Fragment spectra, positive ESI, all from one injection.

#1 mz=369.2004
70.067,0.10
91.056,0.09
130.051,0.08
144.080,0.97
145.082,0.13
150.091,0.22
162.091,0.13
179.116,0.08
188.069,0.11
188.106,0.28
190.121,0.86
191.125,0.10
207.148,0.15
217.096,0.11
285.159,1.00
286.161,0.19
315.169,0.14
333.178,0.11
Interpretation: C18H29N2O6+; most likely C18H28N2O6 as [M+H]+. No structure assigned. Retention 65 s.
Fragment ions: 333.178 C18H25N2O4+ (loss of 2 H2O); 315.169 C18H23N2O3+ (loss of 3 H2O); 285.159 C17H21N2O2+ (loss of CH8O4); 207.148 C12H19N2O+; 190.121 C12H16NO+; 188.106 C12H14NO+; 188.069 C11H10NO2+; 179.116 C10H15N2O+; 162.091 C10H12NO+; 150.091 C9H12NO+; 144.080 C10H10N+; 130.051 C5H8NO3+; 91.056 C7H7+
Candidates for C18H28N2O6 [M+H]+, with the chance of each: O=C(Cc1ccccc1)NCCCCNCC(=O)C(O)C(O)C(O)CO (in silico) (19%); not listed (81%)

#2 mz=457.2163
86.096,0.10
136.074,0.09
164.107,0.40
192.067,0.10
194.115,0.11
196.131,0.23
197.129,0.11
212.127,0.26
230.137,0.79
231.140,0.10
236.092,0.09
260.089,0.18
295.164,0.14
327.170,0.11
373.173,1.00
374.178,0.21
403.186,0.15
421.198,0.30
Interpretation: C21H33N2O9+; most likely C21H32N2O9 as [M+H]+. No structure assigned. Retention 82 s.
Fragment ions: 421.198 C21H29N2O7+ (loss of 2 H2O); 403.186 C21H27N2O6+ (loss of 3 H2O); 373.173 C20H25N2O5+ (loss of CH8O4); 327.170 C19H23N2O3+; 295.164 C15H23N2O4+; 236.092 C12H14NO4+; 230.137 C11H20NO4+; 212.127 C11H18NO3+; 196.131 C11H18NO2+; 194.115 C11H16NO2+; 164.107 C10H14NO+; 136.074 C8H10NO+; 86.096 C5H12N+

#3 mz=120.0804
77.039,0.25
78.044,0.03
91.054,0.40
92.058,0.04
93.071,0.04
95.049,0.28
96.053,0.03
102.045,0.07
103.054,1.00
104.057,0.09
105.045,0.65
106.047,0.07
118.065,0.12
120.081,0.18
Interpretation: Composition C8H10N+; not identified further. May be an in-source fragment. Retention 31 s.
Fragment ions: 120.081 precursor; 103.054 C8H7+ (loss of NH3); 91.054 C7H7+ (loss of CH3N); 77.039 C6H5+ (loss of C2H5N)

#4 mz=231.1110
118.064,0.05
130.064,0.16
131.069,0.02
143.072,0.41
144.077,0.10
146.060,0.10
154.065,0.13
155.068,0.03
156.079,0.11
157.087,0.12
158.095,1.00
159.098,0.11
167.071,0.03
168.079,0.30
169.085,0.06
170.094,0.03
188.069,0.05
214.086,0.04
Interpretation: C13H14N2O2, seen as [M+H]+. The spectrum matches Tetrahydroharman-3-carboxylic acid, CC1NC(C(=O)O)Cc2c1[nH]c1ccccc21 (MSI level 2). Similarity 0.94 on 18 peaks. Retention 113 s.
Fragment ions: 214.086 C13H12NO2+ (loss of NH3); 188.069 C11H10NO2+ (loss of C2H5N); 170.094 C12H12N+ (loss of CH3NO2); 168.079 C12H10N+ (loss of CH5NO2); 158.095 C11H12N+ (loss of C2H3NO2); 156.079 C11H10N+ (loss of C2H5NO2); 154.065 C11H8N+ (loss of C2H7NO2); 146.060 C9H8NO+ (loss of C4H7NO); 130.064 C9H8N+ indolylmethyl (quinolinium); 118.064 C8H8N+

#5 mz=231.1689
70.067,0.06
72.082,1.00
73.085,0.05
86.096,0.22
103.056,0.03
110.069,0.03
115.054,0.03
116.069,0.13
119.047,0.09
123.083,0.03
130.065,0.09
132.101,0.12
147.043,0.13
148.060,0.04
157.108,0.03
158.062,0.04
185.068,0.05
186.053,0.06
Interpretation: C11H23N2O3+; most likely C11H22N2O3 as [M+H]+. No structure assigned. Likely class: Carboxylic acids and derivatives. Retention 75 s.
Fragment ions: 132.101 C6H14NO2+ (loss of C5H9NO); 119.047 C8H7O+; 116.069 C5H10NO2+; 86.096 C5H12N+; 72.082 C4H10N+

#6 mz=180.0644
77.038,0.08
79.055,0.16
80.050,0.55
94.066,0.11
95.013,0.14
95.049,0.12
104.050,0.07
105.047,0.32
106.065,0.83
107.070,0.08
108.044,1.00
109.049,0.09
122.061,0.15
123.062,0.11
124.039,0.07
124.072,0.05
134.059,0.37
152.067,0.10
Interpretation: C9H10NO3+; most likely C9H9NO3 as [M+H]+. No structure assigned. Retention 83 s.
Fragment ions: 134.059 C8H8NO+ (loss of CH2O2); 124.039 C6H6NO2+ (loss of C3H4O); 122.061 C7H8NO+ (loss of C2H2O2); 108.044 C6H6NO+ (loss of C3H4O2); 106.065 C7H8N+ (loss of C2H2O3); 104.050 C7H6N+ (loss of C2H4O3); 95.049 C6H7O+ (loss of C3H3NO2); 95.013 C5H3O2+ (loss of C4H7NO); 94.066 C6H8N+ (loss of C3H2O3); 80.050 C5H6N+; 79.055 C6H7+; 77.038 C6H5+
Candidates for C9H9NO3 [M+H]+, with the chance of each: CC1C(=O)OCc2ccc(C=O)n21 (18%); not listed (82%)

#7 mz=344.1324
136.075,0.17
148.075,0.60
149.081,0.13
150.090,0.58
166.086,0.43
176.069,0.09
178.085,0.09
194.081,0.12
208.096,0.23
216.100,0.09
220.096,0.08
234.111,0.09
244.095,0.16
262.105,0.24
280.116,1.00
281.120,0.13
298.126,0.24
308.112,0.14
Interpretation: C15H22NO8+; most likely C15H21NO8 as [M+H]+. No structure assigned. Retention 81 s.
Fragment ions: 308.112 C15H18NO6+ (loss of 2 H2O); 298.126 C14H20NO6+ (loss of CH2O2); 280.116 C14H18NO5+ (loss of CH2O2 + H2O); 262.105 C14H16NO4+ (loss of CH6O4); 244.095 C14H14NO3+; 234.111 C13H16NO3+; 220.096 C12H14NO3+; 216.100 C13H14NO2+; 208.096 C11H14NO3+; 194.081 C10H12NO3+; 178.085 C10H12NO2+; 176.069 C10H10NO2+; 166.086 C9H12NO2+; 150.090 C9H12NO+; 149.081 C6H13O4+; 148.075 C9H10NO+; 136.075 C8H10NO+

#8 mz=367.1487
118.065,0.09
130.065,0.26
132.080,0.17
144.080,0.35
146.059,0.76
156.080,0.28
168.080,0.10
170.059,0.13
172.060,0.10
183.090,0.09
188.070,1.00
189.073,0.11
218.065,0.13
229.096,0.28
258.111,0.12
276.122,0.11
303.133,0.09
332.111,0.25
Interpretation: Neutral formula C17H22N2O7 ([M+H]+); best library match 1-beta-D-Glucopyranosyl-L-tryptophan, SMILES C(N)(Cc1cn(C2OC(CO)C(O)C(O)C2O)c2ccccc12)C(=O)O. Retention 53 s.
Fragment ions: 332.111 C17H18NO6+ (loss of H2O + NH3); 303.133 C16H19N2O4+ (loss of CH2O2 + H2O); 276.122 C15H18NO4+ (loss of C2H5NO3); 258.111 C15H16NO3+; 229.096 C13H13N2O2+; 218.065 C8H12NO6+; 188.070 C11H10NO2+; 183.090 C12H11N2+; 172.060 C7H10NO4+; 170.059 C11H8NO+; 168.080 C12H10N+; 156.080 C11H10N+; 146.059 C9H8NO+; 144.080 C10H10N+; 132.080 C9H10N+; 130.065 C9H8N+ indolylmethyl (quinolinium); 118.065 C8H8N+

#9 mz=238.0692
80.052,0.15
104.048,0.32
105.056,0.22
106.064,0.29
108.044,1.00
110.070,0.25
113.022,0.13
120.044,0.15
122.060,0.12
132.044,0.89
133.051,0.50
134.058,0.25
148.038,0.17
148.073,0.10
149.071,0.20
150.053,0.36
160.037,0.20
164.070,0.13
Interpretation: C11H12NO5+; most likely C11H11NO5 as [M+H]+. No structure assigned. Retention 98 s.
Fragment ions: 164.070 C9H10NO2+ (loss of C2H2O3); 160.037 C9H6NO2+ (loss of C2H6O3); 150.053 C8H8NO2+ (loss of C3H4O3); 148.073 C9H10NO+ (loss of C2H2O4); 148.038 C8H6NO2+ (loss of C3H6O3); 134.058 C8H8NO+; 132.044 C8H6NO+; 122.060 C7H8NO+; 120.044 C7H6NO+; 113.022 C5H5O3+; 108.044 C6H6NO+; 106.064 C7H8N+; 104.048 C7H6N+

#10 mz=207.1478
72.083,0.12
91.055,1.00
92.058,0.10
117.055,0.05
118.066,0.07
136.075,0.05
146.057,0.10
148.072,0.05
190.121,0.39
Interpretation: C12H19N2O+; most likely C12H18N2O as [M+H]+. No structure assigned. Retention 68 s.
Fragment ions: 190.121 C12H16NO+ (loss of NH3); 136.075 C8H10NO+ (loss of C4H9N); 118.066 C8H8N+ (loss of C4H11NO); 91.055 C7H7+
Candidates for C12H18N2O [M+H]+, with the chance of each: N-(4-aminobutyl)-2-phenylacetamide, NCCCCNC(=O)Cc1ccccc1 (in silico) (21%); not listed (79%)

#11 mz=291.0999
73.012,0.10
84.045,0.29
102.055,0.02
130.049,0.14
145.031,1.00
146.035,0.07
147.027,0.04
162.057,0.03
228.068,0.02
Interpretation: Putatively Glutamyl-S-allylcysteine (C11H18N2O5S, [M+H]+): C=CCSCC(NC(=O)CCC(N)C(=O)O)C(=O)O. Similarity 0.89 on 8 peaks. Retention 49 s.
Fragment ions: 228.068 C10H14NO3S+ (loss of CH5NO2); 162.057 C6H12NO2S+ from *NC(CSCC=C)C(=O)O; 145.031 C6H9O2S+ from *C(CSCC=C)C(=O)O; 130.049 C5H8NO3+ from *C(=O)CCC(N)C(=O)O; 84.045 C4H6NO+; 73.012 C3H5S+

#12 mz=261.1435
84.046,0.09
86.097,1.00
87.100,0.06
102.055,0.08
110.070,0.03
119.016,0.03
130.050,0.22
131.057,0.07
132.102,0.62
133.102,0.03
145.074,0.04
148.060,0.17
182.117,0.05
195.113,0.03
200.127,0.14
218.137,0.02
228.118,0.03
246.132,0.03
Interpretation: C11H21N2O5+; most likely C11H20N2O5 as [M+H]+. No structure assigned. Likely class: Carboxylic acids and derivatives. Retention 25 s.
Fragment ions: 200.127 C10H18NO3+ (loss of CH3NO2); 182.117 C10H16NO2+ (loss of CH5NO3); 148.060 C5H10NO4+; 145.074 C9H9N2+; 132.102 C6H14NO2+; 130.050 C5H8NO3+; 102.055 C4H8NO2+; 86.097 C5H12N+
Candidates for C11H20N2O5 [M+H]+, with the chance of each: gamma-Glutamylleucine, CC(C)CC(NC(=O)CCC(N)C(=O)O)C(=O)O (22%); gamma-Glu-Ile, CCC(C)C(NC(=O)CCC(N)C(=O)O)C(=O)O (9%); 2-[[(4S)-4-amino-4-carboxybutanoyl]amino]hexanoic acid, CCCCC(NC(=O)CCC(N)C(=O)O)C(=O)O (5%); Glu-Leu, CC(C)CC(NC(=O)C(N)CCC(=O)O)C(=O)O (4%); not listed (60%)

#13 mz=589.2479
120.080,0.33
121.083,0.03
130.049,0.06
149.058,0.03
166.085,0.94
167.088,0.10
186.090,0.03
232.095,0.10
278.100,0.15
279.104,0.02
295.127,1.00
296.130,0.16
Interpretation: Composition C28H37N4O10+; not identified further. Retention 93 s.
Fragment ions: 295.127 C14H19N2O5+; 278.100 C14H16NO5+; 232.095 C13H14NO3+; 166.085 C9H12NO2+; 130.049 C5H8NO3+; 120.080 C8H10N+

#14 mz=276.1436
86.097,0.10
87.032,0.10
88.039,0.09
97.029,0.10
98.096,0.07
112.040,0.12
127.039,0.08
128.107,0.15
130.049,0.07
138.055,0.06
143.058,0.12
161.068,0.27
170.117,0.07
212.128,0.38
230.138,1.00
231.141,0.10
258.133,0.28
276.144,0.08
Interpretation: Composition C12H22NO6+; not identified further. Retention 24 s.
Fragment ions: 276.144 precursor; 258.133 C12H20NO5+ (loss of H2O); 230.138 C11H20NO4+ (loss of CH2O2); 212.128 C11H18NO3+ (loss of CH2O2 + H2O); 170.117 C9H16NO2+; 138.055 C7H8NO2+; 130.049 C5H8NO3+; 128.107 C7H14NO+; 127.039 C6H7O3+; 112.040 C5H6NO2+; 98.096 C6H12N+; 97.029 C5H5O2+; 88.039 C3H6NO2+; 86.097 C5H12N+

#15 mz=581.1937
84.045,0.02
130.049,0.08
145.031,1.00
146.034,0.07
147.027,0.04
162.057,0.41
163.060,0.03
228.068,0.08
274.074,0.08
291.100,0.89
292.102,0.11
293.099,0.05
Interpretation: Composition C22H37N4O10S2+; not identified further. Retention 52 s.
Fragment ions: 162.057 C6H12NO2S+; 145.031 C6H9O2S+; 130.049 C5H8NO3+

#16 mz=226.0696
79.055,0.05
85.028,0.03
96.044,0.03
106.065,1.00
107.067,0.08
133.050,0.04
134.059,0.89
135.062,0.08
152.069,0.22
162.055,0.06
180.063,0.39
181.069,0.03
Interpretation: Composition C10H12NO5+; not identified further. Retention 110 s.
Fragment ions: 180.063 C9H10NO3+ (loss of CH2O2); 162.055 C9H8NO2+ (loss of CH2O2 + H2O); 152.069 C8H10NO2+ (loss of C2H2O3); 134.059 C8H8NO+ (loss of C2H4O4); 133.050 C5H9O4+ (loss of C5H3NO); 106.065 C7H8N+; 79.055 C6H7+

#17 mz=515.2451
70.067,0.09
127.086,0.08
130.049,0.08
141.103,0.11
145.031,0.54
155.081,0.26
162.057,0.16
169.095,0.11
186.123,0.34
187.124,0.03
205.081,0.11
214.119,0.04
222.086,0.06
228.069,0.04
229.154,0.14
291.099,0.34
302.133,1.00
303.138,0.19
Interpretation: C21H35N6O9+; most likely C21H34N6O9 as [M+H]+. No structure assigned. Likely class: Carboxylic acids and derivatives. Retention 50 s.
Fragment ions: 302.133 C12H20N3O6+; 229.154 C11H21N2O3+; 222.086 C10H12N3O3+; 214.119 C9H16N3O3+; 186.123 C8H16N3O2+; 169.095 C8H13N2O2+; 155.081 C7H11N2O2+; 141.103 C7H13N2O+; 130.049 C5H8NO3+; 127.086 C6H11N2O+
Candidates for C21H34N6O9 [M+H]+, with the chance of each: CC(C)C(NC(=O)C(N)CC(N)=O)C(=O)N1CCCC1C(=O)NCC(=O)NC(CCC(=O)O)C(=O)O (in silico) (21%); not listed (79%)

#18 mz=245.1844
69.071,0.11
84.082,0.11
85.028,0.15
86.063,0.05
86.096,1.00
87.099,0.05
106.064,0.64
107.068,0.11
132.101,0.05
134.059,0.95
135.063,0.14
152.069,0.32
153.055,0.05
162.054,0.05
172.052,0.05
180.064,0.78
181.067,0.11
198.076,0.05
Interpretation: C12H25N2O3+; most likely C12H24N2O3 as [M+H]+. No structure assigned. Retention 108 s.
Fragment ions: 134.059 C8H8NO+; 132.101 C6H14NO2+; 106.064 C7H8N+; 86.096 C5H12N+; 85.028 C4H5O2+; 84.082 C5H10N+; 69.071 C5H9+

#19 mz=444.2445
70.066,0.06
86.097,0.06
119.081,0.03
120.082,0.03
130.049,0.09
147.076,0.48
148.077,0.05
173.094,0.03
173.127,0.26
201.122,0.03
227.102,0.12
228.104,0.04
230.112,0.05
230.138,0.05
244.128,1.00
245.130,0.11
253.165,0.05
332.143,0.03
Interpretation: C19H34N5O7+; most likely C19H33N5O7 as [M+H]+. No structure assigned. Retention 64 s.
Fragment ions: 244.128 C10H18N3O4+; 230.112 C9H16N3O4+; 227.102 C10H15N2O4+; 173.127 C8H17N2O2+; 147.076 C5H11N2O3+; 130.049 C5H8NO3+; 86.097 C5H12N+; 70.066 C4H8N+
Candidates for C19H33N5O7 [M+H]+, with the chance of each: CCC(C)C(NC(=O)C(N)CO)C(=O)N1CCCC1C(=O)NC(CCC(N)=O)C(=O)O (in silico) (13%); CC(C)CC(NC(=O)C(N)CO)C(=O)N1CCCC1C(=O)NC(CCC(N)=O)C(=O)O (in silico) (6%); not listed (81%)

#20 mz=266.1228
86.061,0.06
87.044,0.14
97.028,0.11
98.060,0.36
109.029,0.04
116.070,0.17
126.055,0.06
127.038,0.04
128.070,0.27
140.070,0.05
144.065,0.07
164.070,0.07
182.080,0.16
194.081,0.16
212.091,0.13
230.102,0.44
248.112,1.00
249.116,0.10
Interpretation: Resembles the [M+H]+ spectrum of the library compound (CC(NC(C=O)C(O)C(O)C(O)CO)C(O)O, m/z 254.1234); the precursor differs by +C. Formula C10H19NO7, [M+H]+. The scaffold is a hypothesis. Retention 16 s.
Fragment ions: 248.112 C10H18NO6+ (loss of H2O); 230.102 C10H16NO5+ (loss of 2 H2O); 212.091 C10H14NO4+ (loss of 3 H2O); 194.081 C10H12NO3+ (loss of H8O4); 182.080 C9H12NO3+ (loss of CH8O4); 164.070 C9H10NO2+; 144.065 C6H10NO3+; 140.070 C7H10NO2+; 128.070 C6H10NO2+; 127.038 C6H7O3+; 116.070 C5H10NO2+; 109.029 C6H5O2+; 98.060 C5H8NO+; 97.028 C5H5O2+; 86.061 C4H8NO+

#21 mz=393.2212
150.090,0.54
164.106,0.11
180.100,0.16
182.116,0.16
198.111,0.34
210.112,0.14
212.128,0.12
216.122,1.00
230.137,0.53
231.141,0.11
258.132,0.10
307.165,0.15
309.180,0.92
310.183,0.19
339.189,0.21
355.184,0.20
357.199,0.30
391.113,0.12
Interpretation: C17H33N2O8+; most likely C17H32N2O8 as [M+H]+. No structure assigned. Likely class: Carboxylic acids and derivatives. Retention 82 s.
Fragment ions: 357.199 C17H29N2O6+ (loss of 2 H2O); 339.189 C17H27N2O5+ (loss of 3 H2O); 309.180 C16H25N2O4+ (loss of CH8O4); 307.165 C16H23N2O4+ (loss of CH10O4); 258.132 C12H20NO5+; 230.137 C11H20NO4+; 216.122 C10H18NO4+; 212.128 C11H18NO3+; 210.112 C11H16NO3+; 198.111 C10H16NO3+; 182.116 C10H16NO2+; 180.100 C10H14NO2+; 164.106 C10H14NO+; 150.090 C9H12NO+

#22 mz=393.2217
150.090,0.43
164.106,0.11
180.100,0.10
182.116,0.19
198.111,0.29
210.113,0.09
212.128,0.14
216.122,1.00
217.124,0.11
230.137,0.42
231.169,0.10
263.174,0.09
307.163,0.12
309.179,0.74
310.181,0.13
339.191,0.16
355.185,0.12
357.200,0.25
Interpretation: C17H33N2O8+; most likely C17H32N2O8 as [M+H]+. No structure assigned. Retention 80 s.
Fragment ions: 357.200 C17H29N2O6+ (loss of 2 H2O); 339.191 C17H27N2O5+ (loss of 3 H2O); 309.179 C16H25N2O4+ (loss of CH8O4); 307.163 C16H23N2O4+ (loss of CH10O4); 263.174 C15H23N2O2+; 231.169 C11H23N2O3+; 230.137 C11H20NO4+; 216.122 C10H18NO4+; 212.128 C11H18NO3+; 210.113 C11H16NO3+; 198.111 C10H16NO3+; 182.116 C10H16NO2+; 180.100 C10H14NO2+; 164.106 C10H14NO+; 150.090 C9H12NO+

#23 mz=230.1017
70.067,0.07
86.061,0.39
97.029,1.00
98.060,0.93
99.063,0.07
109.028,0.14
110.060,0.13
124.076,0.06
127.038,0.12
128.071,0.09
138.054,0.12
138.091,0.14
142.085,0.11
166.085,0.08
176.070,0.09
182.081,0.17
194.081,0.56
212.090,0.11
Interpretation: Composition C10H16NO5+; not identified further. Retention 24 s.
Fragment ions: 212.090 C10H14NO4+ (loss of H2O); 194.081 C10H12NO3+ (loss of 2 H2O); 182.081 C9H12NO3+ (loss of CH4O2); 176.070 C10H10NO2+ (loss of 3 H2O); 166.085 C9H12NO2+ (loss of CH2O2 + H2O); 142.085 C7H12NO2+ (loss of C3H4O3); 138.091 C8H12NO+ (loss of C2H4O4); 138.054 C7H8NO2+ (loss of C3H8O3); 128.071 C6H10NO2+; 127.038 C6H7O3+; 124.076 C7H10NO+; 110.060 C6H8NO+; 109.028 C6H5O2+; 98.060 C5H8NO+; 97.029 C5H5O2+; 86.061 C4H8NO+
Candidates for C10H17NO6 [M+H-H2O]+, with the chance of each: 1-[(2,3,4,5-tetrahydroxyoxan-2-yl)methyl]pyrrolidin-2-one, O=C1CCCN1CC1(O)OCC(O)C(O)C1O (21%); not listed (79%)

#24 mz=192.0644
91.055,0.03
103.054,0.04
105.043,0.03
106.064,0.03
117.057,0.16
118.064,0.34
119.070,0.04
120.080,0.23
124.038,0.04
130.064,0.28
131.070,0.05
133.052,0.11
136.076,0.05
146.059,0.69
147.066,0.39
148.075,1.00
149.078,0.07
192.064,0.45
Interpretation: Composition C10H10NO3+; not identified further. Retention 57 s.
Fragment ions: 192.064 precursor; 148.075 C9H10NO+ (loss of CO2); 146.059 C9H8NO+ (loss of CH2O2); 136.076 C8H10NO+ (loss of C2O2); 130.064 C9H8N+ (loss of CH2O3); 120.080 C8H10N+ (loss of C2O3); 118.064 C8H8N+ (loss of C2H2O3); 103.054 C8H7+ (loss of C2H3NO3)

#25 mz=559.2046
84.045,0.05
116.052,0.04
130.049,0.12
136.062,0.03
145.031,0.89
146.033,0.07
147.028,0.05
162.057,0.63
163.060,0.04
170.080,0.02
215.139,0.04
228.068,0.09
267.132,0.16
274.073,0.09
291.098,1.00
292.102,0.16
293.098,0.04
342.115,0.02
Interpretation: Unassigned. Retention 69 s.

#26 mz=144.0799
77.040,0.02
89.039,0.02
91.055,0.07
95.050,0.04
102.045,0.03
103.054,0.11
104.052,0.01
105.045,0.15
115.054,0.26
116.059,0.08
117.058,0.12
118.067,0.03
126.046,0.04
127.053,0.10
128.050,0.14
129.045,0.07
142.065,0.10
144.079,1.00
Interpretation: Composition C10H10N+; not identified further. Likely class: Indoles and derivatives. May be an in-source fragment. Retention 95 s.
Fragment ions: 144.079 precursor; 128.050 C9H6N+ (loss of CH4); 127.053 C10H7+ (loss of NH3); 115.054 C9H7+ (loss of CH3N); 103.054 C8H7+ (loss of C2H3N); 91.055 C7H7+ (loss of C3H3N); 89.039 C7H5+ (loss of C3H5N)

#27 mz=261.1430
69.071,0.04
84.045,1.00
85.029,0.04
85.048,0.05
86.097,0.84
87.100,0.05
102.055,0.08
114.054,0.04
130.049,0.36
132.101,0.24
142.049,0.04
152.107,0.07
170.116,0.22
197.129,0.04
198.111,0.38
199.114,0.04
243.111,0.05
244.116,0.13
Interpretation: [M+H]+, C11H20N2O5, CC(C)CC(NC(=O)CCC(N)C(=O)O)C(=O)O, gamma-Glutamylleucine [level 2] No standard was run, so an isomer is possible. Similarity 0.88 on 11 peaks. Retention 62 s.
Fragment ions: 198.111 C10H16NO3+ (loss of CH5NO2); 197.129 C10H17N2O2+ (loss of CH2O2 + H2O); 170.116 C9H16NO2+ (loss of C2H5NO3); 152.107 C9H14NO+; 142.049 C6H8NO3+; 132.101 C6H14NO2+; 130.049 C5H8NO3+; 114.054 C5H8NO2+; 86.097 C5H12N+; 84.045 C4H6NO+

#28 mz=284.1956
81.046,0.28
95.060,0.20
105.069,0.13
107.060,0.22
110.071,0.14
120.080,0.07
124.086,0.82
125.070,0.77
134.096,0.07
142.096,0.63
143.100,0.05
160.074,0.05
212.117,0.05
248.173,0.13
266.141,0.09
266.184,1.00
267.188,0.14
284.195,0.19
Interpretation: C14H26N3O3+; most likely C14H25N3O3 as [M+H]+. No structure assigned. Retention 56 s.
Fragment ions: 284.195 precursor; 266.184 C14H24N3O2+ (loss of H2O); 248.173 C14H22N3O+ (loss of 2 H2O); 142.096 C6H12N3O+; 134.096 C9H12N+; 125.070 C6H9N2O+; 124.086 C6H10N3+; 120.080 C8H10N+; 110.071 C5H8N3+; 107.060 C6H7N2+; 105.069 C8H9+; 95.060 C5H7N2+; 81.046 C4H5N2+
Candidates for C14H25N3O3 [M+H]+, with the chance of each: CCCCCC(O)CC(=O)NC(CO)Cc1cnc[nH]1 (in silico) (7%); CCC(O)CCCCC(=O)NC(CO)Cc1cnc[nH]1 (in silico) (3%); O=C(CCCCCCCO)NC(CO)Cc1cnc[nH]1 (in silico) (3%); not listed (87%)

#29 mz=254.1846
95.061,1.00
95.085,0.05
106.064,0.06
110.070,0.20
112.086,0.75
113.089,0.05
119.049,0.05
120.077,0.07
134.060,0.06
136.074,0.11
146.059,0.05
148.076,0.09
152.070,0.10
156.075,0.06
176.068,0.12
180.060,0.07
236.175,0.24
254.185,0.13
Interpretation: C13H24N3O2+; most likely C13H23N3O2 as [M+H]+. No structure assigned. Retention 77 s.
Fragment ions: 254.185 precursor; 236.175 C13H22N3O+ (loss of H2O); 156.075 C6H10N3O2+ (loss of C7H14); 152.070 C8H10NO2+; 136.074 C8H10NO+; 134.060 C8H8NO+; 120.077 C3H10N3O2+; 119.049 C8H7O+; 112.086 C5H10N3+; 110.070 C5H8N3+; 106.064 C7H8N+; 95.085 C7H11+; 95.061 C5H7N2+
Candidates for C13H23N3O2 [M+H]+, with the chance of each: CCCCCC(O)CC(=O)NCCc1cnc[nH]1 (in silico) (13%); not listed (87%)

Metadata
Source given for the study: food metagenome
Acquired on: maXis
Preparation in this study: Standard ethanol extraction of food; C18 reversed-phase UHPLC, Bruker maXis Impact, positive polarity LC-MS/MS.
Extract: ethanol
Material: Peanut_butter
Method: C18 RP-UHPLC, maXis Impact, positive LC-MS/MS
Data set: GFOP - Food - Plate13 complex
